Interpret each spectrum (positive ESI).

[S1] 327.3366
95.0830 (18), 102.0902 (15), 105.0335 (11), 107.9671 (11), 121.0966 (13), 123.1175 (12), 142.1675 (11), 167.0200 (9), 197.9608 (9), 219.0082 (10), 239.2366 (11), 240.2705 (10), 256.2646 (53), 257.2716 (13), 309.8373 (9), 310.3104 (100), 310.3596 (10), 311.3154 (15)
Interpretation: Ion C20H43N2O+, likely [M+H]+ of C20H42N2O; structure open. Retention 6.8 min.
Candidates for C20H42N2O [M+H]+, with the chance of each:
  palmitoylputrescine, CCCCCCCCCCCCCCCC(=O)NCCCCN 13%
  N-(2-aminoethyl)octadecanamide, CCCCCCCCCCCCCCCCCC(=O)NCCN 5%
  not listed 82%
Peak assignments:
  310.3104 C20H40NO+ (loss of NH3)
  256.2646 C16H34NO+ (loss of C4H9N)
  239.2366 C16H31O+ (loss of C4H12N2)
  123.1175 C9H15+
  102.0902 C5H12NO+

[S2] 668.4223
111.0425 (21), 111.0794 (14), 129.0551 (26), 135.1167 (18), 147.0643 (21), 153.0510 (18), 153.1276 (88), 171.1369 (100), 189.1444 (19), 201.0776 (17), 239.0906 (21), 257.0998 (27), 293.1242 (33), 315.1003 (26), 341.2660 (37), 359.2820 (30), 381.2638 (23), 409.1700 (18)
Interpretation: Composition C32H62NO13+; not identified further. Retention 6.9 min.
Peak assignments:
  409.1700 C17H29O11+
  341.2660 C20H37O4+
  315.1003 C21H15O3+
  257.0998 C12H17O6+
  239.0906 C12H15O5+
  171.1369 C10H19O2+
  153.1276 C10H17O+
  147.0643 C6H11O4+
  135.1167 C10H15+
  129.0551 C6H9O3+
  111.0794 C7H11O+
  111.0425 C6H7O2+

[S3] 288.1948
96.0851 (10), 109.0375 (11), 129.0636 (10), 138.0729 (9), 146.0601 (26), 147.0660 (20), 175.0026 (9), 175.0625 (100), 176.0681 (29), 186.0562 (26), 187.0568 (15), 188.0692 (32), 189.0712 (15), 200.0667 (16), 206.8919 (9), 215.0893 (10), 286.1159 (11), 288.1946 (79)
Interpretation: Composition C18H26NO2+; not identified further. Likely class: Quinolines and derivatives. Retention 9.2 min.
Peak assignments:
  288.1946 precursor
  188.0692 C11H10NO2+
  146.0601 C9H8NO+

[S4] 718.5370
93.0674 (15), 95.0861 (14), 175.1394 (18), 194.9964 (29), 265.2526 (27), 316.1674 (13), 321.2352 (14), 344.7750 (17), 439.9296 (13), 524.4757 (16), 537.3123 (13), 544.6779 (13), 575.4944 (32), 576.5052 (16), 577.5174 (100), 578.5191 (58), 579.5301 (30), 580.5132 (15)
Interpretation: PE 34:1, C39H76NO8P, [M+H]+; phosphatidylethanolamine by its class-specific fragments. Retention 9.6 min.
Peak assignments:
  579.5301 C37H71O4+
  577.5174 C37H69O4+
  576.5052 C33H71NO4P+
  265.2526 C18H33O+
  95.0861 C7H11+

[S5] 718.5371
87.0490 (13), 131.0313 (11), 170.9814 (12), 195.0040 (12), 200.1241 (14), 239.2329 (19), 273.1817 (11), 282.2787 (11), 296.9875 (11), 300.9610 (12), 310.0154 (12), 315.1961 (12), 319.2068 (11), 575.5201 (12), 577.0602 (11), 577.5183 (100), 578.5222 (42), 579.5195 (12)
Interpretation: Lipid: PE 34:1 (C39H76NO8P, [M+H]+). Only the total of carbons and double bonds is known. Retention 10.1 min.
Peak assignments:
  577.5183 C37H69O4+
  319.2068 C23H27O+
  315.1961 C20H27O3+
  282.2787 C18H36NO+
  273.1817 C18H25O2+
  195.0040 C5H8O6P+

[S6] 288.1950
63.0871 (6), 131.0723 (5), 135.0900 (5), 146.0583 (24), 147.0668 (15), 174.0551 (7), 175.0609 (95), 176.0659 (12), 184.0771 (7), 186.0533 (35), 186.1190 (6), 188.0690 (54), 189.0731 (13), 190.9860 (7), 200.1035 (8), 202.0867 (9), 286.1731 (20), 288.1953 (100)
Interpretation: Composition C18H26NO2+; not identified further. Likely class: Quinolines and derivatives. Retention 11.3 min.
Peak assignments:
  288.1953 precursor
  202.0867 C12H12NO2+ (loss of C6H14)
  188.0690 C11H10NO2+
  174.0551 C10H8NO2+
  146.0583 C9H8NO+

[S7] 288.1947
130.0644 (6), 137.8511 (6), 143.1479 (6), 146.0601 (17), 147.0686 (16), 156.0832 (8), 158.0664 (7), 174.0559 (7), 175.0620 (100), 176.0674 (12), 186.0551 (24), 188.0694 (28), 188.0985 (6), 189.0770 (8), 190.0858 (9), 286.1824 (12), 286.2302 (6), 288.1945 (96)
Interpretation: Composition C18H26NO2+; not identified further. Likely class: Quinolines and derivatives. Retention 12.9 min.
Peak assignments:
  288.1945 precursor
  190.0858 C11H12NO2+ (loss of C7H14)
  188.0694 C11H10NO2+
  146.0601 C9H8NO+
  130.0644 C9H8N+

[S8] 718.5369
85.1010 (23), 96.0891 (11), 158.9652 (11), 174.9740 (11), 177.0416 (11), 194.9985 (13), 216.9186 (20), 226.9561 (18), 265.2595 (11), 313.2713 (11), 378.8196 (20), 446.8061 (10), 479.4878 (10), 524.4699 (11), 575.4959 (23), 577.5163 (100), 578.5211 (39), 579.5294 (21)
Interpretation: Level 3: PE 34:1 | C39H76NO8P | [M+H]+. Retention 13.2 min.
Peak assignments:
  577.5163 C37H69O4+
  313.2713 C19H37O3+
  85.1010 C6H13+

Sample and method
Species: Pseudomonas aeruginosa
Acquired on: maXis
Preparation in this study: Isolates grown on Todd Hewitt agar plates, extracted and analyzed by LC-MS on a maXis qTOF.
Medium: Todd Hewitt agar
Material: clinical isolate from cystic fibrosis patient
Data set: CF Strains Todd Hewitt Agar
Accession: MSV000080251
